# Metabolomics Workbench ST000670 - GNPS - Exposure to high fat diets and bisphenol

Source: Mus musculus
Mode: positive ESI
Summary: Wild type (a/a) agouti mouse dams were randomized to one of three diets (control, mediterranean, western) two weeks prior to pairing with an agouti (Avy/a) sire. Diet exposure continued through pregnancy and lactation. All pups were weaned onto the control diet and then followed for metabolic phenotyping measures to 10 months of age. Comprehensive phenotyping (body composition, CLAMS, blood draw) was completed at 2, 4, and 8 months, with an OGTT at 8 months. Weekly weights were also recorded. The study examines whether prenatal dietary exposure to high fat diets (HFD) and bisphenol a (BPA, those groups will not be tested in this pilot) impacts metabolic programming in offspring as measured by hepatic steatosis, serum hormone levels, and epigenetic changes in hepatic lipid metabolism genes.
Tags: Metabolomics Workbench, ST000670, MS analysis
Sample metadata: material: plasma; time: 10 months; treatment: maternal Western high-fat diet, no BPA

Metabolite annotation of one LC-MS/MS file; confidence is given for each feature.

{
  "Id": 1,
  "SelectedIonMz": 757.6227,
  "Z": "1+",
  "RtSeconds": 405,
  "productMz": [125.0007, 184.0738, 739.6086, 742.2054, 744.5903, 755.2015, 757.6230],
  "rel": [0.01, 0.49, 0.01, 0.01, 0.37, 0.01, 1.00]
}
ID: Lipid: SM 38:2;O2 (C43H85N2O6P, [M+H]+).

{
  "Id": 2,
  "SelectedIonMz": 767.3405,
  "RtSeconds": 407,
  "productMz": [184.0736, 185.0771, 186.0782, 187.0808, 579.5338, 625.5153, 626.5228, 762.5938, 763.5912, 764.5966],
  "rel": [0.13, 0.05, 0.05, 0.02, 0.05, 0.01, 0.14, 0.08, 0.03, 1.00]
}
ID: Unknown.

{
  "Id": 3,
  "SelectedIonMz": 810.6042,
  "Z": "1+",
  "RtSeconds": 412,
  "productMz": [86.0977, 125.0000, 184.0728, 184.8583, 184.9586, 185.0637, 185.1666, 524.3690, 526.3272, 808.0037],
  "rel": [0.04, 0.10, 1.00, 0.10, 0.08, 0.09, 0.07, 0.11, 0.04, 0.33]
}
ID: Level 3: PC 38:4 | C46H84NO8P | [M+H]+. Only the total of carbons and double bonds is known.
Peak assignments: 125.0000: C2H6O4P+; 524.3690: C26H55NO7P+; 526.3272: C28H49NO6P+

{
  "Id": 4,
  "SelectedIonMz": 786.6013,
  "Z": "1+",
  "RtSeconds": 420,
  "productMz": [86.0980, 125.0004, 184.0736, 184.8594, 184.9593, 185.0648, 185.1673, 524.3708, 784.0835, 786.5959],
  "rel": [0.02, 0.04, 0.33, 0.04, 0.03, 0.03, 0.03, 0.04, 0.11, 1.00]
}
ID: Lipid: PC 36:2 (C44H84NO8P, [M+H]+).
Peak assignments: 125.0004: C2H6O4P+; 524.3708: C26H55NO7P+; 786.5959: C44H85NO8P+ precursor

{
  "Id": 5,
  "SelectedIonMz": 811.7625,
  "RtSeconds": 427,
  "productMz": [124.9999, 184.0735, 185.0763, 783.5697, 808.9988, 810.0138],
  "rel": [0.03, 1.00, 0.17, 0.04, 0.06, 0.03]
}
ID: No annotation.

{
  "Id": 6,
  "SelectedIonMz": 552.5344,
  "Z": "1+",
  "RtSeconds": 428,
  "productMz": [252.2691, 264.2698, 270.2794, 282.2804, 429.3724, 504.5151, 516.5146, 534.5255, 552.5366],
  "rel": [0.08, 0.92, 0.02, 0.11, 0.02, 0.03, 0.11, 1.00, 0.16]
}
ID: Fragments are those of a ceramide. Mass fits Cer 18:1;O2/17:0, C35H69NO3, as [M+H]+.
Peak assignments: 252.2691: C17H34N+; 264.2698: C18H34N+; 282.2804: C18H36NO+; 516.5146: C35H66NO+ (2 H2O lost); 534.5255: C35H68NO2+ (H2O lost); 552.5366: C35H70NO3+ precursor

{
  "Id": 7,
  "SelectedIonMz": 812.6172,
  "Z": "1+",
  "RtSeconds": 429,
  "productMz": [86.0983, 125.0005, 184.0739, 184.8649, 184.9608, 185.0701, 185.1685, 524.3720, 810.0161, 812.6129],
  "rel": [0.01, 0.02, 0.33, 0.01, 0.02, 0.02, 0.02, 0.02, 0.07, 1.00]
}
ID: Fragments are those of a phosphatidylcholine. Mass fits PC 38:3, C46H86NO8P, as [M+H]+. Only the total of carbons and double bonds is known.
Peak assignments: 125.0005: C2H6O4P+; 524.3720: C26H55NO7P+; 812.6129: C46H87NO8P+ precursor

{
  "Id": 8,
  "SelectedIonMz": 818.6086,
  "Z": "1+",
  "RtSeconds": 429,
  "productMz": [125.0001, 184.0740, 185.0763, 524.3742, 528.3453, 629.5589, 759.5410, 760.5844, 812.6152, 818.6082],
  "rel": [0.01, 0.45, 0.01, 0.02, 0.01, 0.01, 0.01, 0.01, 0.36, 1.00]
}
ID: [M+H]+ of PC O-40:7, C48H84NO7P (rule-based lipid annotation).

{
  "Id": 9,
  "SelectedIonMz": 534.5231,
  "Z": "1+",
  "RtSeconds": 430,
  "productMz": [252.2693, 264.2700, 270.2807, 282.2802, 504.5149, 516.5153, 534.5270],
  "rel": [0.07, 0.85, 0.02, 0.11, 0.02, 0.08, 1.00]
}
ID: The ion is C35H68NO2+. Likely class: Sphingolipids.
Peak assignments: 252.2693: C17H34N+; 264.2700: C18H34N+; 282.2802: C18H36NO+; 516.5153: C35H66NO+ (H2O lost); 534.5270: C35H68NO2+ precursor

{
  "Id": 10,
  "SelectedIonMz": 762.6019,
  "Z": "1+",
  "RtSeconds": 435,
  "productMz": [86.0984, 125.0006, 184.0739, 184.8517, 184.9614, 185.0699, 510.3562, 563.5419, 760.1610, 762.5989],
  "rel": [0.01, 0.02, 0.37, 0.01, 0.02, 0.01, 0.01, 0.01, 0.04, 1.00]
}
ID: [M+H]+ of PC 34:0, C42H84NO8P (rule-based lipid annotation).
Peak assignments: 125.0006: C2H6O4P+; 762.5989: C42H85NO8P+ precursor

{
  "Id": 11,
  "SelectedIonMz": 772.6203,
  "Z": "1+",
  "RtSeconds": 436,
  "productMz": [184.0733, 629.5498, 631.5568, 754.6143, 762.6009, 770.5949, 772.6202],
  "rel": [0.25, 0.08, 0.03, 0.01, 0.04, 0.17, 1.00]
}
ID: Level 3: PC O-36:2 | C44H86NO7P | [M+H]+.
Peak assignments: 629.5498: C41H73O4+; 772.6202: C44H87NO7P+ precursor

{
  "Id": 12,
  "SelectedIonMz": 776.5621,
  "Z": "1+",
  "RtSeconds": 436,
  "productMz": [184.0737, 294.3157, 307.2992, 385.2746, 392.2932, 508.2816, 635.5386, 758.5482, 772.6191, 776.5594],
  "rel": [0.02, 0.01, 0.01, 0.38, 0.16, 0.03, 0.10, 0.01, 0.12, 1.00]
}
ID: The ion is C45H79NO7P+. Likely class: Glycerophospholipids.
Peak assignments: 508.2816: C27H43NO6P+; 776.5594: C45H79NO7P+ precursor
